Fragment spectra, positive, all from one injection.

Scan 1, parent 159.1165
LARGE (40-100%) at m/z 159.1167 [precursor].
MEDIUM (10-40%) at m/z 117.0697 [C9H9+] 131.0854 [C10H11+] 144.0932 [C11H12+•].
SMALL (0-10%) at m/z 67.0545 [C5H7+] 79.0543 [C6H7+] 81.0700 [C6H9+] 91.0542 [C7H7+] 93.0698 [C7H9+] 105.0698 [C8H9+] 115.0542 [C9H7+] 119.0854 [C9H11+] 129.0697 [C10H9+] 130.0780 [C10H10+•] 132.0889 143.0854 [C11H11+] 145.0964 157.1012.
ID: The ion is C12H15+. May be an in-source fragment. (p = 1.00). RT 4.5 min.

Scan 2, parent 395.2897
LARGE (40-100%) at m/z 70.0654 [C4H8N+] 87.0915 [C4H11N2+] 377.2803 [C22H37N2O3+] 395.2920 [precursor].
MEDIUM (10-40%) at m/z 67.0545 [C5H7+] 81.0699 [C6H9+] 88.0757 [C4H10NO+] 95.0856 [C7H11+] 147.0804 [C10H11O+] 159.1165 [C12H15+] 330.2428 [C21H32NO2+] 359.2685 [C22H35N2O2+].
SMALL (0-10%) at m/z 93.0698 [C7H9+] 105.0696 [C8H9+] 107.0853 [C8H11+] 109.1009 [C8H13+] 121.1012 [C9H13+] 377.2336.
ID: The ion is C22H39N2O4+. (p = 0.99). RT 4.5 min.

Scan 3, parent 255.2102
LARGE (40-100%) at m/z 255.2102 [precursor].
MEDIUM (10-40%) at m/z 145.1010 [C11H13+] 159.1167 [C12H15+] 224.1242.
SMALL (0-10%) at m/z 81.0700 [C6H9+] 95.0853 [C7H11+] 105.0698 [C8H9+] 107.0855 [C8H11+] 119.0854 [C9H11+] 131.0851 [C10H11+] 147.1167 [C11H15+] 161.1322 [C12H17+] 173.1324 [C13H17+] 185.1326 [C14H17+] 199.1480 [C15H19+] 206.1137 215.1195 233.1302.
ID: The ion is C19H27+. (p = 0.96). RT 4.5 min.
Candidates, with the chance of each: Androsterone, CC12CCC3C(CCC4CC(O)CCC43C)C1CCC2=O as [M+H-2H2O]+ (17%); CC12CCCC1C1=CC=C3C=CCCC3(C)C1CC2 as [M+H]+ (16%); other (67%)

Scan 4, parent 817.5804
LARGE (40-100%) at m/z 355.2626 [C24H35O2+] 373.2730 [C24H37O3+].
MEDIUM (10-40%) at m/z 159.1168 [C12H15+] 337.2503 356.2668.
SMALL (0-10%) at m/z 81.0701 [C6H9+] 95.0855 109.1012 [C8H13+] 121.1008 145.1007 147.1168 [C11H15+] 161.1328 [C12H17+] 173.1322 [C13H17+] 175.1481 199.1481 [C15H19+] 213.1640 [C16H21+] 313.2156 [C21H29O2+] 319.2432.
ID: The ion is C48H81O10+. (p = 1.00). RT 4.5 min.
Candidates for C24H40O5 [2M+H]+, with the chance of each: Muricholic acid, CC(CCC(=O)O)C1CCC2C3C(O)C(O)C4CC(O)CCC4(C)C3CCC12C (30%); other (70%)

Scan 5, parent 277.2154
LARGE (40-100%) at m/z 93.0698 [C7H9+] 107.0853 [C8H11+] 121.1010 [C9H13+] 135.1166 [C10H15+] 277.2151 [precursor].
MEDIUM (10-40%) at m/z 67.0545 [C5H7+] 79.0543 [C6H7+] 81.0699 [C6H9+] 95.0854 [C7H11+] 105.0698 [C8H9+] 109.1010 [C8H13+] 119.0854 [C9H11+] 133.1011 [C10H13+] 145.1006 [C11H13+] 147.1166 [C11H15+] 149.1324 [C11H17+] 161.1320 [C12H17+] 215.1186.
ID: The ion is C18H29O2+. (p = 1.00). RT 4.6 min.

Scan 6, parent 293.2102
LARGE (40-100%) at m/z 95.0488 [C6H7O+] 151.1113 [C10H15O+] 275.2001 [C18H27O2+] 293.2098 [precursor].
MEDIUM (10-40%) at m/z 67.0544 [C5H7+] 69.0700 [C5H9+] 81.0698 [C6H9+] 83.0855 [C6H11+] 93.0698 [C7H9+] 95.0853 [C7H11+] 105.0698 [C8H9+] 107.0854 [C8H11+] 109.1010 [C8H13+] 119.0855 [C9H11+] 121.1007 [C9H13+] 137.0595 [C8H9O2+] 163.1118 [C11H15O+] 168.1016.
ID: The ion is C18H29O3+. (p = 1.00). RT 4.6 min.

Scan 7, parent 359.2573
LARGE (40-100%) at m/z 341.2475 [C23H33O2+].
MEDIUM (10-40%) at m/z 93.0696 [C7H9+] 95.0855 [C7H11+] 109.1011 [C8H13+] 159.1164 [C12H15+] 171.1175 [C13H15+] 199.1485 [C15H19+] 359.2590 [precursor].
SMALL (0-10%) at m/z 81.0698 [C6H9+] 107.0854 [C8H11+] 119.0857 [C9H11+] 126.0217 145.1015 [C11H13+] 149.1320 [C11H17+] 213.1284 213.1640 [C16H21+] 323.2367 [C23H31O+] 342.2512.
ID: The ion is C23H35O3+. (p = 0.97). RT 4.6 min.
Candidates, with the chance of each: Norcholic acid, CC(CC(=O)O)C1CCC2C3C(O)CC4CC(O)CCC4(C)C3CC(O)C12C as [M+H-2H2O]+ (6%); CC12CCCCC1CCC1C2CC(O)C2(C)C(C3=CC(=O)OC3)CCC12 as [M+H]+ (5%); other (89%)

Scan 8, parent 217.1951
LARGE (40-100%) at m/z 119.0852 [C9H11+] 133.1010 [C10H13+] 217.1946 [precursor].
MEDIUM (10-40%) at m/z 81.0699 [C6H9+] 95.0854 [C7H11+] 105.0700 [C8H9+] 107.0854 [C8H11+] 109.1010 [C8H13+] 121.1012 [C9H13+] 131.0852 [C10H11+] 135.1166 [C10H15+] 145.1013 [C11H13+] 147.1169 [C11H15+] 157.1012 161.1323 [C12H17+] 171.1167 175.1480 [C13H19+] 199.1481.
ID: The ion is C16H25+. (p = 1.00). RT 4.6 min.

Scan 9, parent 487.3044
LARGE (40-100%) at m/z 149.0960 [C10H13O+].
MEDIUM (10-40%) at m/z 95.0855 [C7H11+] 107.0855 [C8H11+] 109.1010 [C8H13+] 119.0854 [C9H11+] 121.1011 [C9H13+] 133.1013 [C10H13+] 145.1008 [C11H13+] 159.1163 [C12H15+] 161.1324 [C12H17+] 173.1324 [C13H17+] 185.1321 [C14H17+] 187.1479 [C14H19+] 201.1269 [C14H17O+] 441.2977 [C28H41O4+] 465.2518 469.2915 487.3007 [precursor].
ID: The ion is C29H43O6+. (p = 1.00). RT 4.6 min.

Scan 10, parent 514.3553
LARGE (40-100%) at m/z 59.0495 [C3H7O+] 131.0701 [C6H11O3+] 514.3611 [precursor].
MEDIUM (10-40%) at m/z 103.0751 [C5H11O2+] 367.1882 468.2704 469.2723.
SMALL (0-10%) at m/z 117.0911 [C6H13O2+] 139.8400 169.0946 175.1324 189.1124 330.1310 331.1339 362.8037 368.1913 375.1520 420.0231.
ID: C24H52NO10+; most likely C24H48O10 as [M+NH4]+. No structure assigned. (p = 0.95). RT 4.6 min.
Candidates for C24H48O10 [M+NH4]+, with the chance of each: CC(O)COC(C)COC(C)COC(C)COC(C)COC(C)COC(C)COC(C)C(=O)O (in silico) (16%); CC(O)COC(C)COC(C)COC(C)C(=O)OC(C)COC(C)COC(C)COC(C)CO (8%); CC(O)COC(C)COC(C)COC(C)COC(C)COC(C)COC(C)COCCC(=O)O (4%); other (72%)

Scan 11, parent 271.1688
LARGE (40-100%) at m/z 143.0854 [C11H11+] 235.1480 [C18H19+] 253.1584 [C18H21O+].
MEDIUM (10-40%) at m/z 95.0852 [C7H11+] 170.1087 [C13H14+•] 171.1166 [C13H15+] 193.1014 [C15H13+] 209.1320 [C16H17+] 253.1946 271.1669 [precursor].
SMALL (0-10%) at m/z 145.1009 [C11H13+] 155.0851 [C12H11+] 157.1012 [C12H13+] 159.1168 [C12H15+] 169.1010 [C13H13+] 197.1321 [C15H17+] 211.1481 [C16H19+] 225.1638 [C17H21+].
ID: The ion is C18H23O2+. (p = 0.99). RT 4.6 min.

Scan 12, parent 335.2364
LARGE (40-100%) at m/z 209.1323 [C16H17+] 227.1430 [C16H19O+] 317.2268 [C24H29+] 335.2367 [precursor].
MEDIUM (10-40%) at m/z 95.0855 [C7H11+] 235.1469 [C18H19+] 253.1589 [C18H21O+].
SMALL (0-10%) at m/z 81.0700 [C6H9+] 93.0698 [C7H9+] 107.0855 [C8H11+] 119.0853 [C9H11+] 157.1014 [C12H13+] 197.1322 [C15H17+] 210.1360 223.1489 225.1644 [C17H21+] 261.1637 [C20H21+] 291.2101 [C22H27+].
ID: Best ion formula, uncertain: C24H31O+. (p = 0.85). RT 4.6 min.

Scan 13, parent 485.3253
LARGE (40-100%) at m/z 95.0854 [C7H11+] 105.0698 [C8H9+] 107.0854 [C8H11+] 109.1011 [C8H13+] 119.0854 [C9H11+] 121.1010 [C9H13+] 131.0854 [C10H11+] 133.1010 [C10H13+] 145.1011 [C11H13+] 147.1166 [C11H15+] 157.1011 [C12H13+] 159.1168 [C12H15+] 161.1322 [C12H17+] 171.1164 [C13H15+] 173.1321 [C13H17+] 175.1479 [C13H19+] 185.1323 187.1481 [C14H19+].
ID: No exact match. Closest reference: Asiatic Acid, CC1CCC2(C(=O)O)CCC3(C)C(=CCC4C5(C)CC(O)C(O)C(C)(CO)C5CCC43C)C2C1C ([M+H-H2O]+ 471.3469), shifted by +13.9793 (+O -H2). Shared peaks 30, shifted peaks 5. That gives C30H45O5+. Likely change: CH2 oxidized to a carbonyl. Treat the relationship as a lead only. RT 4.6 min.

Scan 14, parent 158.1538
LARGE (40-100%) at m/z 102.0912 [C5H12NO+] 158.1538 [precursor].
MEDIUM (10-40%) at m/z 57.0703 [C4H9+].
SMALL (0-10%) at m/z 57.0339 103.0947 116.1068 117.0698 117.9595 125.0022 131.0854 142.0775 144.0930.
ID: C9H20NO+; most likely C9H19NO as [M+H]+. No structure assigned. (p = 0.98). RT 4.6 min.

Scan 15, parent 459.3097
LARGE (40-100%) at m/z 149.0960 [C10H13O+].
MEDIUM (10-40%) at m/z 95.0856 [C7H11+] 107.0854 [C8H11+] 119.0853 [C9H11+] 133.1007 [C10H13+] 145.1011 [C11H13+] 149.1324 [C11H17+] 159.1164 [C12H15+] 161.1321 [C12H17+] 173.1325 [C13H17+] 175.1480 [C13H19+] 185.1328 [C14H17+] 187.1480 [C14H19+] 199.1474 [C15H19+] 233.1533 [C15H21O2+] 395.2953 [C27H39O2+] 413.3058 [C27H41O3+] 441.2947.
ID: The ion is C28H43O5+. (p = 1.00). RT 4.6 min.

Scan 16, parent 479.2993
LARGE (40-100%) at m/z 251.1788 [C19H23+] 269.1893 [C19H25O+] 287.1998 [C19H27O2+] 305.2101 [C19H29O3+].
MEDIUM (10-40%) at m/z 95.0854 [C7H11+] 126.0217 133.1010 [C10H13+] 145.1011 [C11H13+] 147.1167 [C11H15+] 159.1164 [C12H15+] 209.1322 [C16H17+] 241.1948 [C18H25+] 337.2514 [C24H33O+] 462.2662.
SMALL (0-10%) at m/z 171.1165 [C13H15+] 195.1164 [C15H15+] 199.1474 [C15H19+] 288.2035.
ID: C27H43O7+; most likely C27H42O7 as [M+H]+. No structure assigned. (p = 0.98). RT 4.7 min.

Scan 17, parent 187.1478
LARGE (40-100%) at m/z 145.1010 [C11H13+] 187.1478 [precursor].
MEDIUM (10-40%) at m/z 131.0856 [C10H11+] 159.1169 [C12H15+].
SMALL (0-10%) at m/z 81.0698 [C6H9+] 88.0215 91.0540 93.0696 [C7H9+] 95.0853 [C7H11+] 105.0698 [C8H9+] 117.0695 [C9H9+] 119.0853 [C9H11+] 133.1008 146.1045 157.1006 158.1083 172.1248 [C13H16+•].
ID: The ion is C14H19+. (p = 1.00). RT 4.7 min.

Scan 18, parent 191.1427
LARGE (40-100%) at m/z 173.1322 [C13H17+] 191.1428 [precursor].
MEDIUM (10-40%) at m/z 81.0698 [C6H9+] 93.0698 [C7H9+] 95.0854 [C7H11+] 105.0702 [C8H9+] 107.0853 [C8H11+] 119.0854 [C9H11+] 121.1012 [C9H13+] 131.0853 [C10H11+] 133.1008 [C10H13+] 135.0803 [C9H11O+] 145.1009 [C11H13+] 147.1164 [C11H15+] 149.1324 [C11H17+] 163.1478 [C12H19+].
SMALL (0-10%) at m/z 91.0542 [C7H7+] 135.1167 [C10H15+].
ID: The ion is C13H19O+. (p = 1.00). RT 4.7 min.

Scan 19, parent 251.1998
LARGE (40-100%) at m/z 67.0545 [C5H7+] 81.0699 [C6H9+] 95.0854 [C7H11+] 109.1011 [C8H13+] 251.2003 [precursor].
MEDIUM (10-40%) at m/z 55.0546 [C4H7+] 69.0701 [C5H9+] 79.0543 [C6H7+] 83.0855 [C6H11+] 93.0698 [C7H9+] 97.1011 [C7H13+] 107.0854 [C8H11+] 121.1010 [C9H13+] 123.1166 [C9H15+] 133.1011 [C10H13+] 135.1166 [C10H15+] 215.1794 [C16H23+] 233.1896 [C16H25O+].
ID: The ion is C16H27O2+. (p = 1.00). RT 4.7 min.

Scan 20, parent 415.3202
LARGE (40-100%) at m/z 133.1009 [C10H13+] 145.1011 [C11H13+] 159.1167 [C12H15+] 355.2628 [C24H35O2+] 356.2653.
MEDIUM (10-40%) at m/z 81.0700 [C6H9+] 95.0854 [C7H11+] 105.0696 [C8H9+] 107.0853 [C8H11+] 109.1010 [C8H13+] 119.0852 [C9H11+] 131.0852 [C10H11+] 147.1166 [C11H15+] 161.1322 [C12H17+] 199.1473 [C15H19+] 373.2731 [C24H37O3+] 397.3109 [C27H41O2+] 415.3237 [precursor].
ID: The ion is C27H43O3+. Likely class: Steroids and steroid derivatives. (p = 1.00). RT 4.7 min.
Candidates for C27H46O5 [M+H-2H2O]+, with the chance of each: CC(C)OC(=O)CCC(C)C1CCC2C3C(O)C(O)C4CC(O)CCC4(C)C3CCC12C (14%); CC(C)OC(=O)CCC(C)C1CCC2C3C(O)CC4CC(O)CCC4(C)C3CC(O)C12C (3%); other (83%)

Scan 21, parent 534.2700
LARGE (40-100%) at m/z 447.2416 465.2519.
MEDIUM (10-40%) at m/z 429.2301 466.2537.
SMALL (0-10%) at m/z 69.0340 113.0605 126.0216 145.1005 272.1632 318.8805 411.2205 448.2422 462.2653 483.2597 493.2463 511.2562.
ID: No confident match or formula. RT 4.7 min.

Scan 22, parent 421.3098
LARGE (40-100%) at m/z 95.0855 [C7H11+] 159.1164 [C12H15+] 421.3082 [precursor].
MEDIUM (10-40%) at m/z 81.0699 [C6H9+] 105.0698 [C8H9+] 107.0854 [C8H11+] 109.1014 [C8H13+] 119.0855 [C9H11+] 121.1010 [C9H13+] 133.1009 [C10H13+] 145.1005 [C11H13+] 147.1165 [C11H15+] 173.1322 [C13H17+] 175.1479 [C13H19+] 187.1483 [C14H19+] 199.1477 [C15H19+] 201.1634 [C15H21+] 213.1638 [C16H21+].
ID: The ion is C29H41O2+. (p = 1.00). RT 4.7 min.

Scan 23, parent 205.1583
LARGE (40-100%) at m/z 105.0697 [C8H9+] 107.0856 [C8H11+] 119.0855 [C9H11+] 131.0853 [C10H11+] 145.1010 [C11H13+] 159.1165 [C12H15+] 187.1478 [C14H19+] 205.1585 [precursor].
MEDIUM (10-40%) at m/z 81.0699 [C6H9+] 93.0699 [C7H9+] 95.0854 [C7H11+] 113.9635 117.0696 [C9H9+] 121.1009 [C9H13+] 133.1010 [C10H13+] 147.1165 [C11H15+] 161.1320 [C12H17+] 177.1631 [C13H21+].
ID: The ion is C14H21O+. (p = 1.00). RT 4.7 min.

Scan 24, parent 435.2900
LARGE (40-100%) at m/z 95.0855 [C7H11+] 145.1007 [C11H13+] 185.1320 [C14H17+] 187.1477 [C14H19+] 435.2884 [precursor].
MEDIUM (10-40%) at m/z 93.0697 [C7H9+] 105.0698 [C8H9+] 107.0855 [C8H11+] 119.0858 [C9H11+] 133.1016 [C10H13+] 147.1169 [C11H15+] 157.1009 [C12H13+] 159.1166 [C12H15+] 161.1326 [C12H17+] 171.1168 [C13H15+] 173.1325 [C13H17+] 183.1165 [C14H15+] 199.1480 [C15H19+].
ID: The ion is C29H39O3+. (p = 0.99). RT 4.7 min.

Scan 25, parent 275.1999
LARGE (40-100%) at m/z 275.1998 [precursor].
MEDIUM (10-40%) at m/z 67.0545 [C5H7+] 81.0700 [C6H9+] 91.0541 [C7H7+] 93.0698 [C7H9+] 95.0854 [C7H11+] 105.0697 [C8H9+] 119.0854 [C9H11+] 131.0854 [C10H11+] 133.1009 [C10H13+] 145.1009 [C11H13+] 147.1165 [C11H15+].
SMALL (0-10%) at m/z 79.0543 [C6H7+] 107.0489 [C7H7O+] 107.0853 [C8H11+] 121.1009 [C9H13+] 161.1323 [C12H17+] 257.1901 [C18H25O+].
ID: The ion is C18H27O2+. (p = 1.00). RT 4.8 min.

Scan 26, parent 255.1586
LARGE (40-100%) at m/z 195.1376 [C12H19O2+].
MEDIUM (10-40%) at m/z 109.1010 [C8H13+] 139.0751 [C8H11O2+] 149.1323 [C11H17+] 151.1479 [C11H19+].
SMALL (0-10%) at m/z 57.0703 [C4H9+] 95.0854 [C7H11+] 107.0851 111.0808 125.0960 [C8H13O+] 135.0800 [C9H11O+] 137.0960 [C9H13O+] 151.1115 167.1427 [C11H19O+] 191.1427 [C13H19O+] 193.1588 [C13H21O+] 196.1412 255.1569 [precursor].
ID: The ion is C14H23O4+. (p = 0.99). RT 4.8 min.

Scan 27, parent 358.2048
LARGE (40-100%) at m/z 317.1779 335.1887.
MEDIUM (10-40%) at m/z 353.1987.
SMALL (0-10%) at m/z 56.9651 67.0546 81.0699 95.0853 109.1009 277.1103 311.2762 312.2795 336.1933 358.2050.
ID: Unassigned. RT 4.8 min.

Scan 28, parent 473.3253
LARGE (40-100%) at m/z 97.0647 [C6H9O+] 159.1166 [C12H15+] 161.1322 [C12H17+] 173.1322 [C13H17+] 397.2730 455.3147 [C29H43O4+].
MEDIUM (10-40%) at m/z 95.0854 [C7H11+] 119.0853 [C9H11+] 121.1009 [C9H13+] 133.1009 [C10H13+] 145.1009 [C11H13+] 147.1165 [C11H15+] 157.1010 [C12H13+] 175.1478 [C13H19+] 187.1477 [C14H19+] 199.1477 [C15H19+] 201.1633 [C15H21+] 437.3043 [C29H41O3+].
ID: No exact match. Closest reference: Asiatic Acid, CC1CCC2(C(=O)O)CCC3(C)C(=CCC4C5(C)CC(O)C(O)C(C)(CO)C5CCC43C)C2C1C ([M+H-H2O]+ 471.3469), shifted by +1.9793 (+O -CH2). (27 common, 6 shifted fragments) That gives C29H45O5+. The scaffold is a hypothesis. RT 4.8 min.

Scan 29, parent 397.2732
LARGE (40-100%) at m/z 159.1166 [C12H15+] 397.2713 [precursor].
MEDIUM (10-40%) at m/z 105.0698 [C8H9+] 107.0854 [C8H11+] 131.0854 [C10H11+] 161.1323 [C12H17+] 173.1323 [C13H17+].
SMALL (0-10%) at m/z 81.0699 [C6H9+] 93.0697 [C7H9+] 95.0853 [C7H11+] 119.0854 [C9H11+] 121.1009 [C9H13+] 133.1009 [C10H13+] 135.1165 [C10H15+] 145.1012 [C11H13+] 147.1163 [C11H15+] 157.1010 [C12H13+] 175.1474 [C13H19+].
ID: Best ion formula, uncertain: C26H37O3+. (p = 0.58). RT 4.8 min.

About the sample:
Sample origin: Mus musculus
Mass spectrometer: Q Exactive
Study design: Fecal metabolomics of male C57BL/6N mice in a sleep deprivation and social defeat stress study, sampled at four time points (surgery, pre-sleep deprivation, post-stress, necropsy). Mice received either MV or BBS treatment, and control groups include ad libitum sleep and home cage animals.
Time: pre sleep deprivation
Sleep: sleep deprivation
Latitude and longitude as deposited: 42.06 N, 87.67 W
Strain: C57BL/6N
Treatment: MV
Method: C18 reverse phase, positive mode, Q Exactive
Material: stool
Extract: methanol-water (1:1)
Project: ONR Primary - Stool
Keywords: sleep, GNPS, ONR, Stool, Metabolomics
